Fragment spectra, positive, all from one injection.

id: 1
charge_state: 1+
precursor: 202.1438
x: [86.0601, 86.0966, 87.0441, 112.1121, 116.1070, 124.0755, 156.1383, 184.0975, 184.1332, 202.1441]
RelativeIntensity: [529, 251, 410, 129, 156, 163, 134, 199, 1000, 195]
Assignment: C10H20NO3+; most likely C10H19NO3 as [M+H]+. No structure assigned. Estimated probability 0.94. It comes off at 0.8 min.
Peak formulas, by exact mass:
- 86.0601: C4H8NO+
- 86.0966: C5H12N+
- 87.0441: C4H7O2+
- 112.1121: C7H14N+
- 116.1070: C6H14NO+
- 124.0755: C7H10NO+
- 156.1383: C9H18NO+
- 184.1332: C10H18NO2+
- 202.1441: C10H20NO3+ precursor

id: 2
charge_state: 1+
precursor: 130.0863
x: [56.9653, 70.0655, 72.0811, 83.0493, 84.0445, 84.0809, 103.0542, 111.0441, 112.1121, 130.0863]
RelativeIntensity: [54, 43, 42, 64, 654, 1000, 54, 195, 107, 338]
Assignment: C6H12NO2+; most likely C6H11NO2 as [M+H]+. No structure assigned. Estimated probability 0.96. It comes off at 0.8 min.
Peak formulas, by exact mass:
- 70.0655: C4H8N+
- 72.0811: C4H10N+
- 83.0493: C5H7O+
- 84.0445: C4H6NO+
- 84.0809: C5H10N+
- 130.0863: C6H12NO2+ precursor
Candidates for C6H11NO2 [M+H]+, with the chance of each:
- Pipecolic acid, O=C(O)C1CCCCN1, p=7%
- 2-imino-3-methylpentanoic acid, CCC(C)C(=N)C(=O)O, p=6%
- 2-iminohexanoic acid, CCCCC(=N)C(=O)O, p=5%
- none of these, p=82%

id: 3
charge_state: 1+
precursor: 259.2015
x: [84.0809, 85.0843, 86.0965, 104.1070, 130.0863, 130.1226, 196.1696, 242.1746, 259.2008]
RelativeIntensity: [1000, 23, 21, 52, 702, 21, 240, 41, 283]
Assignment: C13H27N2O3+; most likely C13H26N2O3 as [M+H]+. No structure assigned. Estimated probability 0.98. It comes off at 0.8 min.
Peak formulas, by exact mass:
- 84.0809: C5H10N+
- 104.1070: C5H14NO+
- 130.0863: C6H12NO2+
- 196.1696: C12H22NO+
- 242.1746: C13H24NO3+
- 259.2008: C13H27N2O3+ precursor

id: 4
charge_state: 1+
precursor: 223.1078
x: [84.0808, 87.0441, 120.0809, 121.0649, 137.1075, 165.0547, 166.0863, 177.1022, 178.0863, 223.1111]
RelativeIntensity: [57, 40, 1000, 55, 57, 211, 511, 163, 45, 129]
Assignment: Formula C11H14N2O3, ion [M+H]+. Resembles Glycyl-L-phenylalanine (O=C(O)C(Cc1ccccc1)NC(=O)CN) but not peak for peak; possibly an isomer. It comes off at 0.8 min.
Peak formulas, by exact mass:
- 84.0808: C5H10N+
- 87.0441: C4H7O2+
- 120.0809: C8H10N+
- 121.0649: C8H9O+
- 165.0547: C9H9O3+
- 166.0863: C9H12NO2+
- 177.1022: C10H13N2O+
- 178.0863: C10H12NO2+

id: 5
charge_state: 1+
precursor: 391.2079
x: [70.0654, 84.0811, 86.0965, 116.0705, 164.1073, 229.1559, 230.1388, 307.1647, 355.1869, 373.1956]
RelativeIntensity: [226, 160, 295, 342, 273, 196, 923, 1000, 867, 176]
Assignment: C17H31N2O8+; most likely C17H30N2O8 as [M+H]+. No structure assigned. Estimated probability 0.96. It comes off at 0.8 min.
Peak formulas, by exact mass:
- 70.0654: C4H8N+
- 84.0811: C5H10N+
- 86.0965: C5H12N+
- 116.0705: C5H10NO2+
- 164.1073: C10H14NO+
- 230.1388: C11H20NO4+
- 307.1647: C16H23N2O4+
- 355.1869: C17H27N2O6+
- 373.1956: C17H29N2O7+
Candidates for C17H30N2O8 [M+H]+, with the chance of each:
- CC(C)CC(NCC(=O)C(O)C(O)C(O)CO)C(=O)N1CCCC1C(=O)O (in silico), p=15%
- none of these, p=85%

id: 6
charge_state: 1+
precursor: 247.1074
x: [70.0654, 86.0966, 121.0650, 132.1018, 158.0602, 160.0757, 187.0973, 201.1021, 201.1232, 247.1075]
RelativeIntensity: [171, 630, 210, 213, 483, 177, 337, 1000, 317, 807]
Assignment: C13H15N2O3+; most likely C13H14N2O3 as [M+H]+. No structure assigned. Estimated probability 0.89. It comes off at 0.9 min.
Peak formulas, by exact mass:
- 70.0654: C4H8N+
- 121.0650: C8H9O+
- 158.0602: C10H8NO+
- 160.0757: C10H10NO+
- 201.1021: C12H13N2O+
- 247.1075: C13H15N2O3+ precursor

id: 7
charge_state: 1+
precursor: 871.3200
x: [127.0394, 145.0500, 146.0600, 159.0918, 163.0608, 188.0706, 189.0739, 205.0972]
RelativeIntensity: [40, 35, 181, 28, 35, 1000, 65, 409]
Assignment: Unknown. It comes off at 0.9 min.

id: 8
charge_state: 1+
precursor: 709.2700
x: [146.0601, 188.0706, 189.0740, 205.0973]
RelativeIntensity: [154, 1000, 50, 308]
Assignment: No confident match or formula. It comes off at 0.9 min.

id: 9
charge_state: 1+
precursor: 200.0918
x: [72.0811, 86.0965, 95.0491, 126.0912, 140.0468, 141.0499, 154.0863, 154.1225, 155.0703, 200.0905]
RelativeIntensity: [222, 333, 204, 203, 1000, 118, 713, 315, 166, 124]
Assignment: The ion is C9H14NO4+. Estimated probability 1.00. It comes off at 0.9 min.
Peak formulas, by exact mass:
- 95.0491: C6H7O+
- 140.0468: C7H8O3+•
- 154.0863: C8H12NO2+
- 155.0703: C8H11O3+
- 200.0905: C9H14NO4+ precursor

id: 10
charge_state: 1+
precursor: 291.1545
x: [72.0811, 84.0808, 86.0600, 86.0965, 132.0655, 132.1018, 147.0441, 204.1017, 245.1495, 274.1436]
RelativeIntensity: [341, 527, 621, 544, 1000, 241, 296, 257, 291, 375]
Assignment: C12H23N2O6+; most likely C12H22N2O6 as [M+H]+. No structure assigned. Likely class: Carboxylic acids and derivatives. Estimated probability 0.92. It comes off at 0.9 min.
Peak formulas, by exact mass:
- 72.0811: C4H10N+
- 84.0808: C5H10N+
- 86.0600: C4H8NO+
- 86.0965: C5H12N+
- 132.0655: C5H10NO3+
- 132.1018: C6H14NO2+
- 147.0441: C9H7O2+
- 245.1495: C11H21N2O4+

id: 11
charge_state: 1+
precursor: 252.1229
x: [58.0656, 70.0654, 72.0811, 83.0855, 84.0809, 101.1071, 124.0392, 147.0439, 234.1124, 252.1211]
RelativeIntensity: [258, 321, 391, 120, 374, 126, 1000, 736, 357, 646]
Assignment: No annotation. It comes off at 1.0 min.

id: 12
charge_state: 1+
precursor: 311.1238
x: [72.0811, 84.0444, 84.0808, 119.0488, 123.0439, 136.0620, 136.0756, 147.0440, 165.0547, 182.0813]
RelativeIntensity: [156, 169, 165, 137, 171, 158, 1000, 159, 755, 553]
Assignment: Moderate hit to Glutamyltyrosine, NC(CCC(O)=NC(Cc1ccc(O)cc1)C(=O)O)C(=O)O; C14H18N2O6 as [M+H]+. The formula is firmer than the structure. It comes off at 1.0 min.
Peak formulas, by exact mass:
- 84.0444: C4H6NO+
- 119.0488: C8H7O+
- 123.0439: C7H7O2+
- 136.0756: C8H10NO+
- 147.0440: C9H7O2+
- 165.0547: C9H9O3+
- 182.0813: C9H12NO3+

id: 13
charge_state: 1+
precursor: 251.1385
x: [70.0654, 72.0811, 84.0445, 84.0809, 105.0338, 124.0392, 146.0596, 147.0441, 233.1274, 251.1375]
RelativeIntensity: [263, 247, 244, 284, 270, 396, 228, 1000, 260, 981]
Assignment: C13H19N2O3+; most likely C13H18N2O3 as [M+H]+. No structure assigned. Estimated probability 0.73. It comes off at 1.0 min.
Peak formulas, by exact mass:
- 70.0654: C4H8N+
- 72.0811: C4H10N+
- 84.0445: C4H6NO+
- 84.0809: C5H10N+
- 105.0338: C7H5O+
- 124.0392: C6H6NO2+
- 146.0596: C9H8NO+
- 147.0441: C9H7O2+
- 233.1274: C13H17N2O2+
- 251.1375: C13H19N2O3+ precursor

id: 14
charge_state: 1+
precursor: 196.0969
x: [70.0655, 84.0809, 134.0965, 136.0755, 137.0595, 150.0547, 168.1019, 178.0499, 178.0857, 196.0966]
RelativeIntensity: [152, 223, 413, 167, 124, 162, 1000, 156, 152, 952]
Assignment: The ion is C10H14NO3+. Estimated probability 1.00. It comes off at 1.0 min.
Peak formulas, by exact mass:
- 70.0655: C4H8N+
- 84.0809: C5H10N+
- 134.0965: C9H12N+
- 136.0755: C8H10NO+
- 137.0595: C8H9O2+
- 150.0547: C8H8NO2+
- 168.1019: C9H14NO2+
- 178.0857: C10H12NO2+
- 196.0966: C10H14NO3+ precursor

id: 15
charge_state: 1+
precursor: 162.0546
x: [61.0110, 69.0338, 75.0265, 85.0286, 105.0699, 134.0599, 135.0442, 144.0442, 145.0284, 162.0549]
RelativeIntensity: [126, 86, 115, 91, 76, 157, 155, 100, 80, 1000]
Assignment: The ion is C9H8NO2+. Estimated probability 0.92. It comes off at 1.0 min.
Peak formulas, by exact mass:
- 69.0338: C4H5O+
- 85.0286: C4H5O2+
- 134.0599: C8H8NO+
- 135.0442: C8H7O2+
- 144.0442: C9H6NO+
- 145.0284: C9H5O2+
- 162.0549: C9H8NO2+ precursor

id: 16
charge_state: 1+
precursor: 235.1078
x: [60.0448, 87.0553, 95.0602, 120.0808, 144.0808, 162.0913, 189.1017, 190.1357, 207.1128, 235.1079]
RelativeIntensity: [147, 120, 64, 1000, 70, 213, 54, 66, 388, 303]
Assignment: The ion is C12H15N2O3+. Estimated probability 1.00. It comes off at 1.0 min.
Peak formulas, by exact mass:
- 60.0448: C2H6NO+
- 87.0553: C3H7N2O+
- 95.0602: C5H7N2+
- 120.0808: C8H10N+
- 144.0808: C10H10N+
- 162.0913: C10H12NO+
- 189.1017: C11H13N2O+
- 207.1128: C11H15N2O2+
- 235.1079: C12H15N2O3+ precursor

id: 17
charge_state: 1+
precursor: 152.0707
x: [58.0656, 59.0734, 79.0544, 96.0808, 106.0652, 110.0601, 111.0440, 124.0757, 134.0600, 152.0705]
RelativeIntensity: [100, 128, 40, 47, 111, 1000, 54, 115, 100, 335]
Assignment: The ion is C8H10NO2+. Estimated probability 1.00. It comes off at 1.0 min.
Peak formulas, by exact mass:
- 79.0544: C6H7+
- 96.0808: C6H10N+
- 106.0652: C7H8N+
- 110.0601: C6H8NO+
- 111.0440: C6H7O2+
- 124.0757: C7H10NO+
- 134.0600: C8H8NO+
- 152.0705: C8H10NO2+ precursor

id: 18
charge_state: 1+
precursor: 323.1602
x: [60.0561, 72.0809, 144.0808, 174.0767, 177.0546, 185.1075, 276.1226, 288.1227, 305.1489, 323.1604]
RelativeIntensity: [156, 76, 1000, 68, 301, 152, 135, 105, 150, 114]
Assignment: C16H23N2O5+; most likely C16H22N2O5 as [M+H]+. No structure assigned. Estimated probability 0.94. It comes off at 1.1 min.
Peak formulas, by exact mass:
- 72.0809: C4H10N+
- 144.0808: C10H10N+
- 174.0767: C7H12NO4+
- 177.0546: C10H9O3+
- 185.1075: C12H13N2+
- 276.1226: C15H18NO4+
- 288.1227: C16H18NO4+
- 305.1489: C16H21N2O4+
- 323.1604: C16H23N2O5+ precursor

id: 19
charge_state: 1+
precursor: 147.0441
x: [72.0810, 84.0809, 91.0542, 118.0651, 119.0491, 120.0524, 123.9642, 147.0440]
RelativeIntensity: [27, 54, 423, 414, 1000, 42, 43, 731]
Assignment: The ion is C9H7O2+. May be an in-source fragment. Estimated probability 1.00. It comes off at 1.1 min.
Peak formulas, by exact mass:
- 91.0542: C7H7+
- 119.0491: C8H7O+
- 147.0440: C9H7O2+ precursor

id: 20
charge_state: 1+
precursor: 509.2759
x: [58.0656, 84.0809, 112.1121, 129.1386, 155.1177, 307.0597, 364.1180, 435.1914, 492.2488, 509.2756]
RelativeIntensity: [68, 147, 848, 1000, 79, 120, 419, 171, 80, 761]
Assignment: C28H37N4O5+; most likely C28H36N4O5 as [M+H]+. No structure assigned. Estimated probability 0.98. It comes off at 1.1 min.
Peak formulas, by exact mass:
- 58.0656: C3H8N+
- 84.0809: C5H10N+
- 112.1121: C7H14N+
- 129.1386: C7H17N2+
- 155.1177: C8H15N2O+
- 307.0597: C18H11O5+
- 364.1180: C21H18NO5+
- 435.1914: C25H27N2O5+
- 492.2488: C28H34N3O5+
- 509.2756: C28H37N4O5+ precursor

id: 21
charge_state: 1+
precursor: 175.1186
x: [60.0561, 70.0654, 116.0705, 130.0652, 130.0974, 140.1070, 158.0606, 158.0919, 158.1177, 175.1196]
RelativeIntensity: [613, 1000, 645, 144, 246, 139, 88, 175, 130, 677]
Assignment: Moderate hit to Arginine, N=C(N)NCCCC(N)C(=O)O; C6H14N4O2 as [M+H]+. The formula is firmer than the structure. It comes off at 1.1 min.
Peak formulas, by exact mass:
- 70.0654: C4H8N+
- 116.0705: C5H10NO2+
- 130.0974: C5H12N3O+
- 158.0919: C6H12N3O2+
- 175.1196: C6H15N4O2+ precursor

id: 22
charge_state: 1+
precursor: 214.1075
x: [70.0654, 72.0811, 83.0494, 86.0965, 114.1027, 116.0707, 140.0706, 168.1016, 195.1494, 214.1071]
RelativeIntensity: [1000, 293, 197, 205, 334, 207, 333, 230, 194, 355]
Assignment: C10H16NO4+; most likely C10H15NO4 as [M+H]+. No structure assigned. Estimated probability 0.98. It comes off at 1.1 min.
Peak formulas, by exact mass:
- 70.0654: C4H8N+
- 72.0811: C4H10N+
- 83.0494: C5H7O+
- 86.0965: C5H12N+
- 116.0707: C5H10NO2+
- 140.0706: C7H10NO2+
- 168.1016: C9H14NO2+
- 214.1071: C10H16NO4+ precursor

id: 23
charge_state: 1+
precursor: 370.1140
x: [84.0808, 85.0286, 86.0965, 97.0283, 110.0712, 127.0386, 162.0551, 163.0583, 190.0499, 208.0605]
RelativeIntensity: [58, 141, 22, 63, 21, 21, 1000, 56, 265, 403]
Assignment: C16H20NO9+; most likely C16H19NO9 as [M+H]+. No structure assigned. Estimated probability 0.98. It comes off at 1.1 min.
Peak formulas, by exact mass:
- 84.0808: C5H10N+
- 85.0286: C4H5O2+
- 97.0283: C5H5O2+
- 162.0551: C9H8NO2+
- 190.0499: C10H8NO3+
- 208.0605: C10H10NO4+
Candidates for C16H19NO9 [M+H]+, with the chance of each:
- 7-hydroxy-2-oxindole-3-acetic acid beta-glucoside, O=C(O)CC1C(=O)Nc2c(OC3OC(CO)C(O)C(O)C3O)cccc21, p=15%
- none of these, p=85%

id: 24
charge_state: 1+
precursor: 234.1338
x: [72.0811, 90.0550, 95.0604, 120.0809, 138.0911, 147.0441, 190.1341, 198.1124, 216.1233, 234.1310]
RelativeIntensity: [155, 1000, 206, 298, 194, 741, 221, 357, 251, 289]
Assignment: C10H20NO5+; most likely C10H19NO5 as [M+H]+. No structure assigned. Estimated probability 0.95. It comes off at 1.1 min.
Peak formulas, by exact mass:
- 72.0811: C4H10N+
- 90.0550: C3H8NO2+
- 120.0809: C8H10N+
- 138.0911: C8H12NO+
- 198.1124: C10H16NO3+
- 216.1233: C10H18NO4+
- 234.1310: C10H20NO5+ precursor
Candidates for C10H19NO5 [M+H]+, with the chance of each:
- CC(O)C(C)(C)C(O)C(=O)NCCC(=O)O, p=48%
- none of these, p=52%

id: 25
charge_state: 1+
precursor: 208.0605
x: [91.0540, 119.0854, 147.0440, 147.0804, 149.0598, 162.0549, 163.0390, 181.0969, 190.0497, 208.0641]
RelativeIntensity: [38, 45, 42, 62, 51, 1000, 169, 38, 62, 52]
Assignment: The ion is C10H10NO4+. May be an in-source fragment. Estimated probability 0.99. Possibly an in-source product of scan 23. It comes off at 1.1 min.
Peak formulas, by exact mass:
- 147.0440: C9H7O2+
- 149.0598: C9H9O2+
- 162.0549: C9H8NO2+
- 163.0390: C9H7O3+
- 190.0497: C10H8NO3+

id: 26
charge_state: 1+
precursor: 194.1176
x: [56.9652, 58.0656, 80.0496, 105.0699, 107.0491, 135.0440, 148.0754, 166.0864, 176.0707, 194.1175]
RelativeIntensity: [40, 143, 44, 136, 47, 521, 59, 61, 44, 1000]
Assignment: The ion is C11H16NO2+. Estimated probability 1.00. It comes off at 1.2 min.
Peak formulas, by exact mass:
- 58.0656: C3H8N+
- 80.0496: C5H6N+
- 105.0699: C8H9+
- 107.0491: C7H7O+
- 135.0440: C8H7O2+
- 148.0754: C9H10NO+
- 166.0864: C9H12NO2+
- 194.1175: C11H16NO2+ precursor
Candidates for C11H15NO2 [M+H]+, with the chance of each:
- 3,4-Methylenedioxy-N-methylamphetamine (MDMA), CNC(C)Cc1ccc2c(c1)OCO2, p=15%
- none of these, p=85%

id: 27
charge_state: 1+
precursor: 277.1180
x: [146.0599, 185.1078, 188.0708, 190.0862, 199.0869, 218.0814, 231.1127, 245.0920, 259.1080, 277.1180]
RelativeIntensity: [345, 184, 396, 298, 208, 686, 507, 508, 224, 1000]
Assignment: C14H17N2O4+; most likely C14H16N2O4 as [M+H]+. No structure assigned. Estimated probability 0.97. It comes off at 1.2 min.
Peak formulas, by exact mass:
- 146.0599: C9H8NO+
- 185.1078: C12H13N2+
- 188.0708: C11H10NO2+
- 190.0862: C11H12NO2+
- 199.0869: C12H11N2O+
- 218.0814: C12H12NO3+
- 231.1127: C13H15N2O2+
- 245.0920: C13H13N2O3+
- 259.1080: C14H15N2O3+
- 277.1180: C14H17N2O4+ precursor

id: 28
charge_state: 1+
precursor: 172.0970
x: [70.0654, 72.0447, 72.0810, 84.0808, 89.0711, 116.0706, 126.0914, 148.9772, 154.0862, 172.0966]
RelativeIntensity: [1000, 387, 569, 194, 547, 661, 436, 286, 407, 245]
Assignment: The ion is C8H14NO3+. Estimated probability 1.00. It comes off at 1.2 min.
Peak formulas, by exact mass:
- 70.0654: C4H8N+
- 72.0447: C3H6NO+
- 72.0810: C4H10N+
- 84.0808: C5H10N+
- 116.0706: C5H10NO2+
- 126.0914: C7H12NO+
- 154.0862: C8H12NO2+
- 172.0966: C8H14NO3+ precursor

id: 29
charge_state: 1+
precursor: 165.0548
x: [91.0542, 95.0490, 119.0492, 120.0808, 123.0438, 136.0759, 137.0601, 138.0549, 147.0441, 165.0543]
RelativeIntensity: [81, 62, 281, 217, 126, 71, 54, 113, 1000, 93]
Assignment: Level 4: C9H9O3+. It comes off at 1.2 min.
Peak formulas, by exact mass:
- 91.0542: C7H7+
- 95.0490: C6H7O+
- 119.0492: C8H7O+
- 123.0438: C7H7O2+
- 137.0601: C8H9O2+
- 147.0441: C9H7O2+
- 165.0543: C9H9O3+ precursor

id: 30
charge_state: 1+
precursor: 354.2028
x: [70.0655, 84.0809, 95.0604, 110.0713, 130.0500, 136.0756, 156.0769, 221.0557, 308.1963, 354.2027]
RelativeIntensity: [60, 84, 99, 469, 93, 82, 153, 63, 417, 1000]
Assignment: C17H28N3O5+; most likely C17H27N3O5 as [M+H]+. No structure assigned. Estimated probability 0.86. It comes off at 1.3 min.
Peak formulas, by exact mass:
- 70.0655: C4H8N+
- 84.0809: C5H10N+
- 95.0604: C5H7N2+
- 110.0713: C5H8N3+
- 130.0500: C5H8NO3+
- 136.0756: C8H10NO+
- 156.0769: C6H10N3O2+
- 308.1963: C16H26N3O3+
- 354.2027: C17H28N3O5+ precursor
Candidates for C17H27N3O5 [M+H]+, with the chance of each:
- O=C(O)CCCCCCCCCC(=O)NC(Cc1cnc[nH]1)C(=O)O (in silico), p=18%
- CCCCCC1OC(O)CC1n1cnc(CC(NC(C)=O)C(=O)O)c1, p=3%
- none of these, p=79%

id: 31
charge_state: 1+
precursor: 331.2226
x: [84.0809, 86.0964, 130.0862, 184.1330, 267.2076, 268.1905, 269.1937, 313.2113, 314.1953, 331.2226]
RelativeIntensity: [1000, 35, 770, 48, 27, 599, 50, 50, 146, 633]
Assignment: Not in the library, but it fragments like Lys-C8:0 (CCCCCCCC(=O)NC(CCCCN)C(=O)O) offset by +58.0055 = +C2H2O2. 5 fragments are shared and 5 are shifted. Formula C16H30N2O5, [M+H]+. Treat the relationship as a lead only. It comes off at 1.3 min.
Peak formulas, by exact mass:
- 84.0809: C5H10N+
- 86.0964: C5H12N+
- 130.0862: C6H12NO2+
- 184.1330: C10H18NO2+
- 268.1905: C15H26NO3+
- 313.2113: C16H29N2O4+
- 314.1953: C16H28NO5+
- 331.2226: C16H31N2O5+ precursor

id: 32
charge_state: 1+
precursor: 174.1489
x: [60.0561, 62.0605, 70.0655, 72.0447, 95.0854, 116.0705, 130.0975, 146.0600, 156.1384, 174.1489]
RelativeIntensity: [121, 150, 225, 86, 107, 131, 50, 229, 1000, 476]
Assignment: C9H20NO2+; most likely C9H19NO2 as [M+H]+. No structure assigned. Estimated probability 0.81. It comes off at 1.3 min.
Peak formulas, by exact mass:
- 62.0605: C2H8NO+
- 70.0655: C4H8N+
- 72.0447: C3H6NO+
- 95.0854: C7H11+
- 116.0705: C5H10NO2+
- 156.1384: C9H18NO+
- 174.1489: C9H20NO2+ precursor

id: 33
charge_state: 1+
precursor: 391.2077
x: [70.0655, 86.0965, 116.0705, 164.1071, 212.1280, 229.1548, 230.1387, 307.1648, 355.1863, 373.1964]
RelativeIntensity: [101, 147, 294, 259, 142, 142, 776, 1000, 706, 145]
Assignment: C17H31N2O8+; most likely C17H30N2O8 as [M+H]+. No structure assigned. Likely class: Carboxylic acids and derivatives. Estimated probability 0.98. It comes off at 1.3 min.
Peak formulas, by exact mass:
- 70.0655: C4H8N+
- 86.0965: C5H12N+
- 116.0705: C5H10NO2+
- 164.1071: C10H14NO+
- 212.1280: C11H18NO3+
- 229.1548: C11H21N2O3+
- 230.1387: C11H20NO4+
- 307.1648: C16H23N2O4+
- 355.1863: C17H27N2O6+
- 373.1964: C17H29N2O7+
Candidates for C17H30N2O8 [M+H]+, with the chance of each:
- CC(C)CC(NCC(=O)C(O)C(O)C(O)CO)C(=O)N1CCCC1C(=O)O (in silico), p=15%
- none of these, p=85%

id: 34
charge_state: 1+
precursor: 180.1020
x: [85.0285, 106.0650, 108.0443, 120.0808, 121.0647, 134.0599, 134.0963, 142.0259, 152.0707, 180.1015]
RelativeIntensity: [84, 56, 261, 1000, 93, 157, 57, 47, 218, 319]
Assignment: The ion is C10H14NO2+. Estimated probability 1.00. It comes off at 1.3 min.
Peak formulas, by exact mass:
- 85.0285: C4H5O2+
- 106.0650: C7H8N+
- 108.0443: C6H6NO+
- 120.0808: C8H10N+
- 121.0647: C8H9O+
- 134.0599: C8H8NO+
- 134.0963: C9H12N+
- 152.0707: C8H10NO2+
- 180.1015: C10H14NO2+ precursor

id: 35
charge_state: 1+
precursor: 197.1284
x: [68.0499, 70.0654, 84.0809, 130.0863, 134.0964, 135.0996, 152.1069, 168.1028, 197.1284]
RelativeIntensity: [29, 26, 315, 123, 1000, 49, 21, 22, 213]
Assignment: The ion is C10H17N2O2+. Estimated probability 1.00. It comes off at 1.4 min.
Peak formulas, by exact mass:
- 84.0809: C5H10N+
- 130.0863: C6H12NO2+
- 134.0964: C9H12N+
- 197.1284: C10H17N2O2+ precursor

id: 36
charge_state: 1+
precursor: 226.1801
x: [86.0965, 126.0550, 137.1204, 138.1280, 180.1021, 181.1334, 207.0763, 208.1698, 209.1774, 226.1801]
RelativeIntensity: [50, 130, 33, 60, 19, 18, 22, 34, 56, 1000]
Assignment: C13H24NO2+; most likely C13H23NO2 as [M+H]+. No structure assigned. Estimated probability 0.71. It comes off at 1.4 min.
Peak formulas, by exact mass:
- 86.0965: C5H12N+
- 126.0550: C6H8NO2+
- 138.1280: C9H16N+
- 208.1698: C13H22NO+
- 226.1801: C13H24NO2+ precursor

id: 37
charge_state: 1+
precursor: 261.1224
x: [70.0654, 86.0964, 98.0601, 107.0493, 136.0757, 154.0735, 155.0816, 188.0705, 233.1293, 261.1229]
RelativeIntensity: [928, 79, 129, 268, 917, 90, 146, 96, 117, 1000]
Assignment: [M+H]+ of cyclo(tyrosyl-prolyl) (C14H16N2O3); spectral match. C1CCN2C(=O)C(Cc3ccc(O)cc3)N=C(O)C12. It comes off at 1.5 min.
Peak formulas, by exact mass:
- 70.0654: C4H8N+ pyrrolinium (proline/pyrrolidine immonium)
- 98.0601: C5H8NO+
- 107.0493: C7H7O+ hydroxybenzyl
- 136.0757: C8H10NO+ tyrosine immonium
- 155.0816: C7H11N2O2+
- 233.1293: C13H17N2O2+
- 261.1229: C14H17N2O3+ precursor

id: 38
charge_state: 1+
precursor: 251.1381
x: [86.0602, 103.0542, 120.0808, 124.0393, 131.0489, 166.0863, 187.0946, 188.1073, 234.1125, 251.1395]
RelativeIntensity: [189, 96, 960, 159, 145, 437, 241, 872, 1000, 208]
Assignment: C13H19N2O3+; most likely C13H18N2O3 as [M+H]+. No structure assigned. Estimated probability 0.94. It comes off at 1.5 min.
Peak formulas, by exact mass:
- 86.0602: C4H8NO+
- 103.0542: C8H7+
- 120.0808: C8H10N+
- 124.0393: C6H6NO2+
- 131.0489: C9H7O+
- 166.0863: C9H12NO2+
- 188.1073: C12H14NO+
- 234.1125: C13H16NO3+
- 251.1395: C13H19N2O3+ precursor
Candidates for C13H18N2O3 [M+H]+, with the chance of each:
- 2-(4-aminobutanoylamino)-3-phenylpropanoic acid, NCCCC(=O)NC(Cc1ccccc1)C(=O)O (in silico), p=21%
- none of these, p=79%

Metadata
Source given for the study: C57BL/6N
Instrument: Q Exactive
Preparation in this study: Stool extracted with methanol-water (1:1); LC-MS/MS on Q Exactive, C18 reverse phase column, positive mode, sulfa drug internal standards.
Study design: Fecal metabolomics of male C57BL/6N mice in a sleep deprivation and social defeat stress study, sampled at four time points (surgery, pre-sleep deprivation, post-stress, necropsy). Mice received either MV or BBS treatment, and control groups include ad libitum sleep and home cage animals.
Run details: material: control food; time: post stress; extract: methanol-water (1:1); method: C18 reverse phase, positive mode, Q Exactive; latitude and longitude as deposited: 42.06 N, 87.67 W
Title: ONR Primary - Stool
Keywords: sleep, GNPS, ONR, Stool, Metabolomics
